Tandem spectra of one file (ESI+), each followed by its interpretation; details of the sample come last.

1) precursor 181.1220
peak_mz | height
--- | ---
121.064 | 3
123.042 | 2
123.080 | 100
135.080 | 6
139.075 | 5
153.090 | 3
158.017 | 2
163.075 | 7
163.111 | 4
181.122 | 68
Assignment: Ion C11H17O2+, likely [M+H]+ of C11H16O2; structure open. Estimated probability 0.94. It comes off at 0.9 min.
Ranked candidates for C11H16O2 [M+H]+: 3,4,4-trimethyl-5-(2-oxopropyl)cyclopent-2-en-1-one, CC(=O)CC1C(=O)C=C(C)C1(C)C: 7%; 3-methyl-2-(3-oxobutyl)cyclohex-2-en-1-one, CC(=O)CCC1=C(C)CCCC1=O: 6%; not listed: 87%

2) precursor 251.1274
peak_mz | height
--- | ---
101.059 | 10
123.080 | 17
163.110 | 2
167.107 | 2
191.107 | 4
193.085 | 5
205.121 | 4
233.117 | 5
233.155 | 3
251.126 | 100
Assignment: Ion C14H19O4+, likely [M+H]+ of C14H18O4; structure open. Estimated probability 0.70. It comes off at 1.0 min.

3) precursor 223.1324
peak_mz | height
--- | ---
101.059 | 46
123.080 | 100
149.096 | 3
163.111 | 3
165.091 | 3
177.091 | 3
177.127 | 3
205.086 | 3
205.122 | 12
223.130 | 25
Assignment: Ion formula C13H19O3+; adduct and structure open. Estimated probability 1.00. It comes off at 1.0 min.

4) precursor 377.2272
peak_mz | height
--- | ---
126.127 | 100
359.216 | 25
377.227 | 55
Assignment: Ion C17H33N2O7+, likely [M+H]+ of C17H32N2O7; structure open. Class: Carboxylic acids and derivatives. Estimated probability 0.97. It comes off at 1.4 min.
Ranked candidates for C17H32N2O7 [M+H]+: CCCC1CC(C(=O)NC(C(C)O)C2OC(O)C(O)C(O)C2O)N(C)C1: 32%; not listed: 68%

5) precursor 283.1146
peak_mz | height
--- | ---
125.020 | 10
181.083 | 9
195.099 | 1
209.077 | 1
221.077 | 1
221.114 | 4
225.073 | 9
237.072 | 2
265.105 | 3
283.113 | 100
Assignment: Ion C12H20NaO6+, likely [M+Na]+ of C12H20O6; structure open. Estimated probability 0.99. It comes off at 1.9 min.

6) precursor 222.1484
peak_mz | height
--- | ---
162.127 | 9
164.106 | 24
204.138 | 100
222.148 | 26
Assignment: Ion formula C13H20NO2+; adduct and structure open. Estimated probability 1.00. It comes off at 1.9 min.

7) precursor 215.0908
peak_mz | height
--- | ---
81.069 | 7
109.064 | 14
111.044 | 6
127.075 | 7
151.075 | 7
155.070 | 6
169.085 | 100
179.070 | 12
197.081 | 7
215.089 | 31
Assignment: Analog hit: 4,6,8-trihydroxy-3-methyl-3,4-dihydroisochromen-1-one | CC1OC(=O)c2c(O)cc(O)cc2C1O | [M+H]+ | delta +4.0313 | +H4. So [M+H]+ of C10H14O5. The formula is firmer than the structure. It comes off at 2.4 min.

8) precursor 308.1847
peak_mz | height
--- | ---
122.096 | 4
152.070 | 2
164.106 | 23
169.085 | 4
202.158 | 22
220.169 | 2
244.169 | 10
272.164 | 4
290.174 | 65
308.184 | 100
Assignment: Ion C17H26NO4+, likely [M+H]+ of C17H25NO4; structure open. Estimated probability 0.95. It comes off at 2.4 min.

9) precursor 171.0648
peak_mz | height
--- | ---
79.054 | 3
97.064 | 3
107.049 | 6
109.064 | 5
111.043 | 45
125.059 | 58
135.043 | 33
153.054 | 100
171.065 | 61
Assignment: Ion C8H11O4+, likely [M+H]+ of C8H10O4; structure open. Estimated probability 0.77. It comes off at 2.5 min.

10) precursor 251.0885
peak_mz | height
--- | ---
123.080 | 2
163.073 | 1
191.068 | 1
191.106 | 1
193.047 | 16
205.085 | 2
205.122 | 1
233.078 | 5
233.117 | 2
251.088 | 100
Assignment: Ion C11H16NaO5+, likely [M+Na]+ of C11H16O5; structure open. Estimated probability 0.93. It comes off at 2.8 min.

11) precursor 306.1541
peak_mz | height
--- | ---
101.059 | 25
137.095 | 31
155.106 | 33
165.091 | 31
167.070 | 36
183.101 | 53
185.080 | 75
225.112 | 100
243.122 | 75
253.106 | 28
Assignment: Ion C13H24NO7+, likely [M+NH4]+ of C13H20O7; structure open. Estimated probability 0.97. It comes off at 2.9 min.

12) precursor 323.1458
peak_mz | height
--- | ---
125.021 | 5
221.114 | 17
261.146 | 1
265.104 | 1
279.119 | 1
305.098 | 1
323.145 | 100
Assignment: Ion C15H24NaO6+, likely [M+Na]+ of C15H24O6; structure open. Estimated probability 0.98. It comes off at 3.1 min.

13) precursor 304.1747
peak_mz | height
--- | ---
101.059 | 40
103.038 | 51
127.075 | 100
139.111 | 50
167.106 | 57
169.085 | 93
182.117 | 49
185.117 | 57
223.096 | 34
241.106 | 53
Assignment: Ion formula C14H26NO6+; adduct and structure open. Estimated probability 1.00. It comes off at 3.2 min.

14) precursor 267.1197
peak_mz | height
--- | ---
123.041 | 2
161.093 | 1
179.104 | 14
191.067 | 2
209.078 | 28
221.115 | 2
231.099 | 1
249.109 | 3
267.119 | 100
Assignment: Ion C12H20NaO5+, likely [M+Na]+ of C12H20O5; structure open. Estimated probability 0.91. It comes off at 3.2 min.

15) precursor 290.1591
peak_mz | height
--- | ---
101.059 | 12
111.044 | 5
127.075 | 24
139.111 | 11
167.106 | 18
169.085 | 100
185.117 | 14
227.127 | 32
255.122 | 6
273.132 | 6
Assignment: Ion formula C13H24NO6+; adduct and structure open. Estimated probability 0.99. It comes off at 3.2 min.

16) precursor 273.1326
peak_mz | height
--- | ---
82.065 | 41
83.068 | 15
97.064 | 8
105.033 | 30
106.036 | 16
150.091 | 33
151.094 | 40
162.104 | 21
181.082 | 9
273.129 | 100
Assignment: Unassigned. It comes off at 3.3 min.

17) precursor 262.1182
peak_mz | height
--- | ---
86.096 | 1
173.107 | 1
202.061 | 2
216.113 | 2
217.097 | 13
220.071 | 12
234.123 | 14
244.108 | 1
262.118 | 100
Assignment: Level 2: Imazapyr | C13H15N3O3 | [M+H]+ | CC(C)C1(C)N=C(c2ncccc2C(=O)O)NC1=O. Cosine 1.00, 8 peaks. It comes off at 3.4 min.

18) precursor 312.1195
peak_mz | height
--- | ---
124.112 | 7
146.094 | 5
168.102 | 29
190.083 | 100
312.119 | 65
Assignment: Best structure, with high confidence: Benzoylecgonine, CN1C2CCC1C(C(=O)O)C(OC(=O)c1ccccc1)C2 (C16H19NO4, [M+Na]+). Class: Benzene and substituted derivatives. Estimated probability 0.93. It comes off at 3.4 min.
Ranked candidates for C16H19NO4 [M+Na]+: Benzoylecgonine, CN1C2CCC1C(C(=O)O)C(OC(=O)c1ccccc1)C2: 93%; not listed: 7%

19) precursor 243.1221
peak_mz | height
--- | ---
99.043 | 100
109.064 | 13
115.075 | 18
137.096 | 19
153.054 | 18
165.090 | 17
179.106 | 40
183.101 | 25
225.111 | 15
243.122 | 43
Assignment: Ion formula C12H19O5+; adduct and structure open. Estimated probability 1.00. It comes off at 3.6 min.

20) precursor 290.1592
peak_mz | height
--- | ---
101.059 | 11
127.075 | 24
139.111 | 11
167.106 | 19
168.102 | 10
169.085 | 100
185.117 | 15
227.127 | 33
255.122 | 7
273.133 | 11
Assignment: Ion formula C13H24NO6+; adduct and structure open. Estimated probability 0.99. It comes off at 3.7 min.

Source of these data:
Instrument: LTQ Orbitrap Elite
This injection: run type: standard; material: sea spray aerosol on filter
Data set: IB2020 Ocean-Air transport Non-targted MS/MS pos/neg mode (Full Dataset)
